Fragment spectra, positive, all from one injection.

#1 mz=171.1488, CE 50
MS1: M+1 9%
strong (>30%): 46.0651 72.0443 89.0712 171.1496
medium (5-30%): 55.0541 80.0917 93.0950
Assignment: 3-Cyclohexyl-1,1-dimethylurea, CN(C)C(=O)NC1CCCCC1; C9H18N2O, [M+H]+. No standard was run. Class: Organic carbonic acids and derivatives. (p = 0.90). Eluted at 816 s.
Peak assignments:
  46.0651 C2H8N+
  55.0541 C4H7+
  72.0443 C3H6NO+
  89.0712 C3H9N2O+
  171.1496 C9H19N2O+ precursor
Ranked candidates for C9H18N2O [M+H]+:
  3-Cyclohexyl-1,1-dimethylurea, CN(C)C(=O)NC1CCCCC1 (0.90)
  something else (0.10)

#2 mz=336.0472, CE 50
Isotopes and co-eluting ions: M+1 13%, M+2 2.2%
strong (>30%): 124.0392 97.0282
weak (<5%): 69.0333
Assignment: nicotinate mononucleotide, O=C([O-])c1ccc[n+](C2OC(COP(=O)(O)O)C(O)C2O)c1; C11H14NO9P, [M+H]+. No standard was run. Class: Pyrimidine nucleotides. (p = 0.95). Eluted at 821 s.
Peak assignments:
  97.0282 C5H5O2+
  124.0392 C6H6NO2+ from *[n+]1cccc(C(=O)[O-])c1
Ranked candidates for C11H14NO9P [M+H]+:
  nicotinate mononucleotide, O=C([O-])c1ccc[n+](C2OC(COP(=O)(O)O)C(O)C2O)c1 (0.95)
  something else (0.05)

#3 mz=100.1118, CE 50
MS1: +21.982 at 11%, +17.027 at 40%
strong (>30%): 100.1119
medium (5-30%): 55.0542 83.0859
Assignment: The ion is C6H14N+. (p = 1.00). Eluted at 818 s.
Peak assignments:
  55.0542 C4H7+
  83.0859 C6H11+
  100.1119 C6H14N+ precursor

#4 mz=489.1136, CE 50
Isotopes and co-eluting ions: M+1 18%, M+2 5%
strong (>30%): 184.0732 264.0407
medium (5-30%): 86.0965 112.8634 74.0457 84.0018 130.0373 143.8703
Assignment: The ion is C14H27N4O11P2+. Class: Pyrimidine nucleotides. (p = 0.96). Eluted at 822 s.
Peak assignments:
  86.0965 C5H12N+
  184.0732 C5H15NO4P+

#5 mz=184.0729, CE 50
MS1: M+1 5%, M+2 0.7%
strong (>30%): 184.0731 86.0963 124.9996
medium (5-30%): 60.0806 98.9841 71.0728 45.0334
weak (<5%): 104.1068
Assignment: The ion is C5H15NO4P+. May be an in-source fragment. (p = 1.00). Eluted at 816 s.
Peak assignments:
  45.0334 C2H5O+
  60.0806 C3H10N+
  86.0963 C5H12N+
  98.9841 H4O4P+
  104.1068 C5H14NO+
  124.9996 C2H6O4P+
  184.0731 C5H15NO4P+ precursor

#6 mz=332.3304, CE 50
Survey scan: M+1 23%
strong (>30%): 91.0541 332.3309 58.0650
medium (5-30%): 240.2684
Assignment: [M]+ of C23H42N: Benzyl-dimethyl-tetradecylammonium, CCCCCCCCCCCCCC[N+](C)(C)Cc1ccccc1, or an isomer much like it. Class: Benzene and substituted derivatives. (p = 0.97). Eluted at 820 s.
Peak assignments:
  58.0650 C3H8N+
  91.0541 C7H7+
  240.2684 C16H34N+
  332.3309 C23H42N+ precursor
Ranked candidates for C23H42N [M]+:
  Benzyl-dimethyl-tetradecylammonium, CCCCCCCCCCCCCC[N+](C)(C)Cc1ccccc1 (0.97)
  something else (0.03)

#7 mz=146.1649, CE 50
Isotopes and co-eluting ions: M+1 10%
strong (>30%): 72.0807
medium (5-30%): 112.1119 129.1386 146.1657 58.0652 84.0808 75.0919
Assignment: Neutral formula C7H19N3 ([M+H]+); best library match spermidine, SMILES NCCCCNCCCN. Class: Organonitrogen compounds. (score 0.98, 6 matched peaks). Eluted at 819 s.
Peak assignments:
  58.0652 C3H8N+
  72.0807 C4H10N+ from *CCCCN
  75.0919 C3H11N2+
  129.1386 C7H17N2+
  146.1657 C7H20N3+ precursor

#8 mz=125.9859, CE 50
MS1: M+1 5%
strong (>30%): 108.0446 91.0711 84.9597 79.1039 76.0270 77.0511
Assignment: Unknown. Eluted at 822 s.

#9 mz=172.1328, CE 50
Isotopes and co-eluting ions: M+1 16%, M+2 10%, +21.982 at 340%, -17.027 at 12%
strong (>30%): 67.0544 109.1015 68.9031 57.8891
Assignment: The ion is C9H18NO2+. (p = 0.99). Eluted at 815 s.
Peak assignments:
  67.0544 C5H7+
  109.1015 C8H13+

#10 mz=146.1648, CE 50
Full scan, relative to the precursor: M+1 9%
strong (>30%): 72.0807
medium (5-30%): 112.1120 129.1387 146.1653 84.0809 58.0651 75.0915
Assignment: [M+H]+, C7H19N3, NCCCCNCCCN, spermidine [level 2] A positional isomer or stereoisomer could give the same spectrum. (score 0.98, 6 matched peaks). Eluted at 814 s.
Peak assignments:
  58.0651 C3H8N+
  72.0807 C4H10N+ from *CCCCN
  75.0915 C3H11N2+
  129.1387 C7H17N2+
  146.1653 C7H20N3+ precursor

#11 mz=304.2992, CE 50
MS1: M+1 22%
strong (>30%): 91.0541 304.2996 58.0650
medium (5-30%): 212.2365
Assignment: The ion is C21H38N+. Class: Benzene and substituted derivatives. (p = 1.00). Eluted at 815 s.
Peak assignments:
  58.0650 C3H8N+
  91.0541 C7H7+
  212.2365 C14H30N+
  304.2996 C21H38N+ precursor

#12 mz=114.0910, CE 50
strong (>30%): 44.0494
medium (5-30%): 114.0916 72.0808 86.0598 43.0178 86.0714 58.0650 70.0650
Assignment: The ion is C6H12NO+. (p = 0.97). Eluted at 817 s.
Peak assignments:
  43.0178 C2H3O+
  44.0494 C2H6N+
  58.0650 C3H8N+
  70.0650 C4H8N+
  72.0808 C4H10N+
  86.0598 C4H8NO+
  114.0916 C6H12NO+ precursor

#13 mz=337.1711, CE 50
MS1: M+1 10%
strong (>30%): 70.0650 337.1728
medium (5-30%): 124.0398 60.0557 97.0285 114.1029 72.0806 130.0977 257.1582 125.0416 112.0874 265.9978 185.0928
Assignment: C12H25N4O7+; most likely C12H24N4O7 as [M+H]+. No structure assigned. (p = 0.93). Eluted at 821 s.
Peak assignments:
  70.0650 C4H8N+
  72.0806 C4H10N+
  97.0285 C5H5O2+
  112.0874 C5H10N3+
  114.1029 C5H12N3+
  124.0398 C6H6NO2+
  130.0977 C5H12N3O+
  185.0928 C8H13N2O3+
  337.1728 C12H25N4O7+ precursor
Ranked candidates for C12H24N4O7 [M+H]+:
  NC(N)=NCCCC(NCC(=O)C(O)C(O)C(O)CO)C(=O)O (0.04)
  N2-Fructopyranosylarginine, N=C(N)NCCCC(NCC1(O)OCC(O)C(O)C1O)C(=O)O (0.04)
  NC(N)=NCCCC(N)C(=O)OCC1OC(O)C(O)C(O)C1O (0.04)
  something else (0.88)

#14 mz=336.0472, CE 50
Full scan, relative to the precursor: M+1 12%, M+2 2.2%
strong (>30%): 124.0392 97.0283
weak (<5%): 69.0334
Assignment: nicotinate mononucleotide, O=C([O-])c1ccc[n+](C2OC(COP(=O)(O)O)C(O)C2O)c1; C11H14NO9P, [M+H]+. No standard was run. (p = 0.95). Eluted at 817 s.
Peak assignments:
  97.0283 C5H5O2+
  124.0392 C6H6NO2+ from *[n+]1cccc(C(=O)[O-])c1
Ranked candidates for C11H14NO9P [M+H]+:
  nicotinate mononucleotide, O=C([O-])c1ccc[n+](C2OC(COP(=O)(O)O)C(O)C2O)c1 (0.95)
  something else (0.05)

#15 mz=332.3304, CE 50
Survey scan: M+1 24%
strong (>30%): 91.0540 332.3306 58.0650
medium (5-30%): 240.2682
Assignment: [M]+ of C23H42N: Benzyl-dimethyl-tetradecylammonium, CCCCCCCCCCCCCC[N+](C)(C)Cc1ccccc1, or an isomer much like it. (p = 0.96). Eluted at 816 s.
Peak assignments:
  58.0650 C3H8N+
  91.0540 C7H7+
  240.2682 C16H34N+
  332.3306 C23H42N+ precursor
Ranked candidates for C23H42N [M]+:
  Benzyl-dimethyl-tetradecylammonium, CCCCCCCCCCCCCC[N+](C)(C)Cc1ccccc1 (0.96)
  something else (0.04)

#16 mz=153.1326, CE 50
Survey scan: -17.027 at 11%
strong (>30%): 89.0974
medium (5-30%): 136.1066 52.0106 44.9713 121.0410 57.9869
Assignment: No confident match or formula. Eluted at 812 s.

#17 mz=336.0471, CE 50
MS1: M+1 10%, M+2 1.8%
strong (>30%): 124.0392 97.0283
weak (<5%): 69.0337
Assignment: nicotinate mononucleotide, O=C([O-])c1ccc[n+](C2OC(COP(=O)(O)O)C(O)C2O)c1; C11H14NO9P, [M+H]+. No standard was run. Class: Pyrimidine nucleotides. (p = 0.95). Eluted at 812 s.
Peak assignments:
  97.0283 C5H5O2+
  124.0392 C6H6NO2+ from *[n+]1cccc(C(=O)[O-])c1
Ranked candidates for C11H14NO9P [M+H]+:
  nicotinate mononucleotide, O=C([O-])c1ccc[n+](C2OC(COP(=O)(O)O)C(O)C2O)c1 (0.95)
  something else (0.05)

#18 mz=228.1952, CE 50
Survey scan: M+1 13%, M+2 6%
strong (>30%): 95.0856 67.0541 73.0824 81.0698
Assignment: The ion is C13H26NO2+. (p = 1.00). Eluted at 812 s.
Peak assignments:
  67.0541 C5H7+
  81.0698 C6H9+
  95.0856 C7H11+

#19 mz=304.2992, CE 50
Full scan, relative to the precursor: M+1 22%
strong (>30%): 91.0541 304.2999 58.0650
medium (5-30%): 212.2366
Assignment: The ion is C21H38N+. Class: Benzene and substituted derivatives. (p = 1.00). Eluted at 820 s.
Peak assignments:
  58.0650 C3H8N+
  91.0541 C7H7+
  212.2366 C14H30N+
  304.2999 C21H38N+ precursor

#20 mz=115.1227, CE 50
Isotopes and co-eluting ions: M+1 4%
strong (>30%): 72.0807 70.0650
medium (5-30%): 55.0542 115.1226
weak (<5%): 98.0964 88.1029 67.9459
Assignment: C6H15N2+; most likely C6H14N2 as [M+H]+. No structure assigned. Class: Organonitrogen compounds. (p = 0.93). Eluted at 817 s.
Peak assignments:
  55.0542 C4H7+
  70.0650 C4H8N+
  72.0807 C4H10N+
  98.0964 C6H12N+
  115.1226 C6H15N2+ precursor

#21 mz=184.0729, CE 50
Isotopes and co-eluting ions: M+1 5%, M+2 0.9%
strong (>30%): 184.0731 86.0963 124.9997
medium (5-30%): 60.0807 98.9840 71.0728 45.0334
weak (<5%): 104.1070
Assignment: The ion is C5H15NO4P+. May be an in-source fragment. (p = 1.00). Eluted at 820 s.
Peak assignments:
  45.0334 C2H5O+
  60.0807 C3H10N+
  86.0963 C5H12N+
  98.9840 H4O4P+
  104.1070 C5H14NO+
  124.9997 C2H6O4P+
  184.0731 C5H15NO4P+ precursor

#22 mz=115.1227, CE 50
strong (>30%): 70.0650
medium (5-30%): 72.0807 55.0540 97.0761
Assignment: C6H15N2+; most likely C6H14N2 as [M+H]+. No structure assigned. Class: Organonitrogen compounds. (p = 0.92). Eluted at 822 s.
Peak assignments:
  55.0540 C4H7+
  70.0650 C4H8N+
  72.0807 C4H10N+

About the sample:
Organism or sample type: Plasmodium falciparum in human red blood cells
MS platform: Thermo Orbitrap Exploris 240
Dose: 41 µM
Time: 8 h
Material: red blood cells
Strain: PfD7-GFP
Health: infected
Sample: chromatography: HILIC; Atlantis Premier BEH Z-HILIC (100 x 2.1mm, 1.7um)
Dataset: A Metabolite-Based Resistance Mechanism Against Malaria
